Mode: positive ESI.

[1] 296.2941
95.085 | 7 C7H11+
97.101 | 10 C7H13+
109.101 | 7 C8H13+
111.117 | 8 C8H15+
114.091 | 8 C6H12NO+
121.101 | 5 C9H13+
123.117 | 5 C9H15+
128.107 | 7 C7H14NO+
135.117 | 9 C10H15+
142.123 | 7 C8H16NO+
149.132 | 8 C11H17+
156.138 | 5 C9H18NO+
163.148 | 6
170.154 | 5 C10H20NO+
177.164 | 5
184.170 | 5 C11H22NO+
198.185 | 5 C12H24NO+ loss of C7H14
226.217 | 5 C14H28NO+ loss of C5H10
240.232 | 5 C15H30NO+ loss of C4H8
261.258 | 23 C19H33+ loss of H2O + NH3
279.268 | 26 C19H35O+ loss of NH3
296.295 | 100 precursor
Annotation?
Composition C19H38NO+; not identified further. Confidence 1.00. RT 1609 s.

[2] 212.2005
95.085 | 2 C7H11+
97.101 | 4 C7H13+
100.076 | 2 C5H10NO+
109.102 | 2 C8H13+
111.080 | 2 C7H11O+
111.117 | 2 C8H15+
114.091 | 5 C6H12NO+ loss of C7H14
119.061 | 2
121.101 | 3
123.117 | 1 C9H15+ loss of C4H11NO
125.097 | 1
128.107 | 3 C7H14NO+ loss of C6H12
135.116 | 2 C10H15+ loss of C3H11NO
137.133 | 1 C10H17+ loss of C3H9NO
139.112 | 2 C9H15O+ loss of C4H11N
142.122 | 2 C8H16NO+ loss of C5H10
153.138 | 3
156.138 | 1 C9H18NO+ loss of C4H8
177.164 | 22 C13H21+ loss of H2O + NH3
195.091 | 1
195.174 | 22 C13H23O+ loss of NH3
212.201 | 100 precursor
What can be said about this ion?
Composition C13H26NO+; not identified further. Confidence 0.99. RT 1661 s.

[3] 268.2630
95.085 | 3 C7H11+
97.101 | 5 C7H13+
100.075 | 2 C5H10NO+
109.101 | 2 C8H13+
111.117 | 3 C8H15+
114.091 | 4 C6H12NO+
121.101 | 2 C9H13+
123.117 | 2 C9H15+
128.107 | 4 C7H14NO+
135.117 | 4 C10H15+
139.112 | 2 C9H15O+
142.122 | 3 C8H16NO+
149.132 | 4
156.138 | 2 C9H18NO+
163.148 | 3
170.154 | 2 C10H20NO+ loss of C7H14
177.164 | 2
198.185 | 2 C12H24NO+ loss of C5H10
212.201 | 2 C13H26NO+ loss of C4H8
233.226 | 19 C17H29+ loss of H2O + NH3
251.237 | 20 C17H31O+ loss of NH3
268.263 | 100 precursor
Identity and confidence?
Composition C17H34NO+; not identified further. Class: Fatty Acyls. Confidence 0.97. RT 1664 s.

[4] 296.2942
95.085 | 8 C7H11+
97.101 | 13 C7H13+
100.075 | 5 C5H10NO+
109.101 | 8 C8H13+
111.080 | 4 C7H11O+
111.117 | 10 C8H15+
114.091 | 10 C6H12NO+
121.101 | 7 C9H13+
123.117 | 5 C9H15+
125.096 | 5 C8H13O+
128.107 | 9 C7H14NO+
135.117 | 11 C10H15+
139.112 | 5 C9H15O+
142.123 | 7 C8H16NO+
149.132 | 10 C11H17+
156.138 | 5 C9H18NO+
163.148 | 7
170.154 | 5 C10H20NO+
177.164 | 5
261.257 | 35 C19H33+ loss of H2O + NH3
279.268 | 33 C19H35O+ loss of NH3
296.295 | 100 precursor
Best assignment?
Composition C19H38NO+; not identified further. Class: Fatty Acyls. Confidence 1.00. RT 1670 s.

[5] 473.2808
251.047 | 2
263.047 | 11 C13H12O4P+
305.094 | 42 C16H18O4P+
307.109 | 6 C16H20O4P+
319.109 | 10 C17H20O4P+
361.156 | 100 C20H26O4P+
363.172 | 6 C20H28O4P+
375.171 | 3
417.219 | 57 C24H34O4P+ loss of C4H8
Which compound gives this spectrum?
Likely formula C28H41O4P ([M+H]+, ion C28H42O4P+). Class: Organic phosphoric acids and derivatives. Confidence 0.91. RT 1730 s.
Possible structures for C28H41O4P [M+H]+ (probability): CC(C)(C)c1cc2c(c(C(C)(C)C)c1)OP(=O)(O)Oc1c-2cc(C(C)(C)C)cc1C(C)(C)C: 49%; CCCc1cc2c(c(C(C)(C)C)c1)OP(=O)(O)Oc1c(cc(CCC)cc1C(C)(C)C)CC2: 3%; not listed: 48%

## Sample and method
Organism: Homo sapiens
MS platform: LTQ Orbitrap Velos
Study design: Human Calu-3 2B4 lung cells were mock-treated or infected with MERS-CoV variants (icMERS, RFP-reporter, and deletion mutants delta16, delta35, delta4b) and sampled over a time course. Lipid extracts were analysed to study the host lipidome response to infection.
Material: Calu-3 2B4 cells
Treatment: MERS-CoV delta35 mutant infection
Time: 7 hours
Method: lipidomics, positive mode
Title: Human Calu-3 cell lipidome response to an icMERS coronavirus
